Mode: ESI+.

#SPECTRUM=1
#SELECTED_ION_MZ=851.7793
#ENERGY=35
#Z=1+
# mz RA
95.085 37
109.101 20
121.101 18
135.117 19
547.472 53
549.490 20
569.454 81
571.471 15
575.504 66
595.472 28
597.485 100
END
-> The ion is C52H103N2O6+. Another ion of the same compound would help confirm this. It comes off at 718 s.
Assigned peaks: 597.485 = C34H65N2O6+; 569.454 = C32H61N2O6+; 549.490 = C35H65O4+; 135.117 = C10H15+; 121.101 = C9H13+; 109.101 = C8H13+; 95.085 = C7H11+

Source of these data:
Sample origin: Homo sapiens
Mass spectrometer: Obitrap ID-X Tribrid
Study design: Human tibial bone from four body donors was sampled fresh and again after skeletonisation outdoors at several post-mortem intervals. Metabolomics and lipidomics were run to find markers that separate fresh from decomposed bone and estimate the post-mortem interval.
Run details: decomposition stage: Fresh; time: 2-10 days (fresh, pre-placement); method: reversed-phase C18, positive ESI, lipidomics; clinical group: deceased body donor; material: tibial bone
Data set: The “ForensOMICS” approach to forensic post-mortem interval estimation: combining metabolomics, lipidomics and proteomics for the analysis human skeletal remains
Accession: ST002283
